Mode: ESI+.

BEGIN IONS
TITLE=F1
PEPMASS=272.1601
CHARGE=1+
127.086 100 C6H11N2O+
215.139 47 C10H19N2O3+ (C2H3NO lost)
129.102 29 C6H13N2O+
136.075 26 C8H10NO+
84.080 20 C5H10N+
155.082 19 C7H11N2O2+
86.095 18
112.086 13 C5H10N3+
110.072 13 C5H8N3+
130.048 13
84.044 12 C4H6NO+
120.079 11
157.111 11
241.129 9
156.080 8
175.117 8
96.045 7 C5H6NO+
152.068 6
113.072 6
227.113 6
236.128 6
219.131 6
115.088 6
272.164 5
102.056 5
135.093 5
140.068 5
153.097 5
253.132 5
91.063 5
225.103 5
242.131 5
98.061 5
137.044 5
209.123 5
117.100 4
END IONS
The ion is C12H22N3O4+. Observed at 65 s.
Ranked candidates for C12H21N3O4 [M+H]+: Gly-Pro-Val, CC(C)C(NC(=O)C1CCCN1C(=O)CN)C(=O)O (21%); not listed (79%)

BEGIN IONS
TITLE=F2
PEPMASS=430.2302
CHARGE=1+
171.075 100 C5H9N5O2+•
110.070 85
147.075 70
143.079 69
86.095 62
152.081 59
187.106 46
129.101 42
311.168 36
236.103 33 C11H14N3O3+
201.125 28 C12H15N3+•
86.060 25 C4H8NO+
240.134 23 C11H18N3O3+
284.157 23 C8H22N5O6+
84.079 22
293.160 20
102.053 17
127.049 17
188.083 17 C12H12O2+•
84.045 16 C4H6NO+
112.085 16
247.155 16
190.095 15
230.047 15
256.129 15 C11H18N3O4+
274.139 15 C11H20N3O5+
157.057 14
172.077 14
260.162 14
218.094 13 C13H14O3+•
269.158 13
261.139 13
130.051 12 C5H8NO3+
141.099 12
132.104 12
138.054 12 C7H8NO2+
END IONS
Ion C18H32N5O7+, likely [M+H]+ of C18H31N5O7; structure open. Observed at 81 s.

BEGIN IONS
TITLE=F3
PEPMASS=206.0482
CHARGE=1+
100.021 100 C4H6NS+
84.080 36 C5H10N+
142.034 35
114.036 26 C5H8NS+ (C2H4O4 lost)
86.008 23
81.057 23
99.013 19
86.990 19 C3H3OS+
87.027 15 C4H7S+
82.051 14
144.051 14
124.020 13
145.023 12
148.021 12
113.113 11
101.022 10
160.040 10
82.063 10
85.881 10
130.031 10
85.040 10
129.100 10
184.937 9
84.043 9
138.964 9
155.082 9
105.002 9
156.974 8
96.045 8 C5H6NO+
185.023 8
76.949 8
80.048 8
153.112 7
185.103 7
186.011 7
76.002 6 CH2NO3+
END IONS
The ion is C7H12NO4S+. Class: Carboxylic acids and derivatives. Observed at 101 s.
Ranked candidates for C7H11NO4S [M+H]+: Dacisteine, CC(=O)NC(CSC(C)=O)C(=O)O (22%); 1,4-thiazepane-3,5-dicarboxylic acid, O=C(O)C1CCSCC(C(=O)O)N1 (10%); 3-(carboxymethyl)-4-sulfanylpyrrolidine-2-carboxylic acid, O=C(O)CC1C(S)CNC1C(=O)O (6%); not listed (62%)

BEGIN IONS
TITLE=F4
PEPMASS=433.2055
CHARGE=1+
188.070 100 C11H10NO2+
146.058 36 C7H6N4+•
205.096 21 C11H13N2O2+
189.071 16
201.091 7 C13H13O2+
132.085 6
144.078 5
129.099 5
157.093 5
247.117 5 C11H19O6+
133.061 5 C4H9N2O3+
187.145 4 C9H19N2O2+
130.065 4 C9H8N+
102.054 4 C4H8NO2+
206.105 4
170.058 4
191.084 4
215.142 4
208.028 3
324.089 3
155.115 3
219.104 3
226.112 3
230.128 3
98.077 3
233.131 3
126.048 3
118.066 3
187.104 3
342.175 3
396.688 3
402.188 3
423.132 3
193.099 3
303.084 3
316.151 3
END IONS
Ion C21H29N4O6+, likely [M+H]+ of C21H28N4O6; structure open. Observed at 122 s.

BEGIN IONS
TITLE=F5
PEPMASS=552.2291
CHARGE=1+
203.101 100
136.075 88 C8H10NO+
187.068 13
127.086 9 C6H11N2O+
261.122 7
84.044 6 C4H6NO+
359.124 6 C18H19N2O6+
155.082 6 C7H11N2O2+
244.134 6 C15H18NO2+
204.104 6
160.076 5 C10H10NO+
217.093 5 C7H13N4O4+
159.075 4
252.103 4 C16H14NO2+
301.113 4
360.024 4
101.072 4
213.142 4
397.481 4
169.110 4
452.448 4
350.140 4
127.047 4
129.099 4
189.087 4
223.155 4
370.213 4
164.121 3
185.093 3
426.085 3
130.088 3
171.083 3
260.138 3
322.135 3
287.017 3
294.186 3
END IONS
Ion C24H34N5O10+, likely [M+H]+ of C24H33N5O10; structure open. Observed at 126 s.
Ranked candidates for C24H33N5O10 [M+H]+: CC(NC(=O)C(N)CC(=O)O)C(=O)NC(Cc1ccc(O)cc1)C(=O)N1CCCC1C(=O)NC(CO)C(=O)O (54%); not listed (46%)

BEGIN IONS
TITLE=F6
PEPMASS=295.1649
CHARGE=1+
86.096 100 C5H12N+
120.080 51
84.081 50 C5H10N+
110.071 41
129.102 25 C6H13N2O+
136.075 21 C8H10NO+
126.038 10
165.054 10 C9H9O3+
129.066 9 C5H9N2O2+
166.087 9 C9H12NO2+
183.076 9 C8H11N2O3+
95.058 9
111.070 9
167.087 8 C13H11+
183.153 8
179.115 8
84.045 8 C4H6NO+
127.090 8
115.089 7
113.073 7
85.045 7
130.066 7
130.081 7
235.118 7
214.136 7
103.052 7
107.049 7 C7H7O+
96.079 6
121.084 6
151.088 6
122.071 6
147.043 6 C9H7O2+
240.079 6
82.066 5
88.038 5
241.083 5
END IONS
Ion C15H23N2O4+, likely [M+H]+ of C15H22N2O4; structure open. Observed at 133 s.
Ranked candidates for C15H22N2O4 [M+H]+: H-Leu-Tyr-OH, CC(C)CC(N)C(=O)NC(Cc1ccc(O)cc1)C(=O)O (10%); not listed (90%)

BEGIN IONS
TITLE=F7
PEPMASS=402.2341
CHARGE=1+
133.060 100 C4H9N2O3+
129.102 85 C6H13N2O+
86.096 53 C5H12N+
171.112 51 C8H15N2O2+
84.080 41 C5H10N+
110.071 34 C5H8N3+
157.097 22 C7H13N2O2+
232.131 16
155.083 15
127.086 15 C6H11N2O+
134.063 15
143.117 14 C7H15N2O+
244.132 13 C15H18NO2+
102.054 13
171.076 12 C7H11N2O3+
141.065 12 C6H9N2O2+
115.084 12
159.076 11 C6H11N2O3+
84.045 11 C4H6NO+
112.087 10 C5H10N3+
143.079 9
270.180 9
136.076 9 C8H10NO+
169.100 8
185.096 8 C13H13O+
120.080 8
197.103 8
86.060 7 C4H8NO+
289.148 7
187.107 7 C8H15N2O3+
215.107 7 C14H15O2+
141.104 7
226.156 7 C11H20N3O2+
172.120 7 C6H14N5O+
130.049 6
268.130 6 C12H18N3O4+
END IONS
Ion C17H32N5O6+, likely [M+H]+ of C17H31N5O6; structure open. Observed at 135 s.
Ranked candidates for C17H31N5O6 [M+H]+: CC(C)CC(N)C(=O)NCC(=O)NC(C(=O)NC(CC(N)=O)C(=O)O)C(C)C (in silico) (6%); CCC(C)C(N)C(=O)NCC(=O)NC(C(=O)NC(CC(N)=O)C(=O)O)C(C)C (in silico) (4%); not listed (90%)

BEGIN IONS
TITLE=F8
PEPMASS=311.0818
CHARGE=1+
156.076 100 C6H10N3O2+
156.011 51 C6H6NO2S+
108.044 34 C6H6NO+
311.080 25 precursor
92.049 21 C6H6N+
218.023 20 C6H8N3O4S+ (C6H7N lost)
245.104 15 C12H13N4O2+ (H2O2S lost)
173.056 10 C6H9N2O4+
127.051 9
154.061 9 C6H8N3O2+
295.107 6
155.065 6 C7H11N2S+
109.047 6
157.079 5
141.054 5 C7H9O3+
93.055 4
230.078 4
194.127 3
262.946 3
236.031 3
120.056 2
157.048 2
82.028 2
296.122 2
99.055 2
END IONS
The ion is C12H15N4O4S+. Class: Benzene and substituted derivatives. Observed at 200 s.

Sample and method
Mass spectrometer: maXis
Medium: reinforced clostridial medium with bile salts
Time: 72 h anaerobic incubation
Strain: Finegoldia magna SY01
Run type: medium control
Extract: methanol
Method: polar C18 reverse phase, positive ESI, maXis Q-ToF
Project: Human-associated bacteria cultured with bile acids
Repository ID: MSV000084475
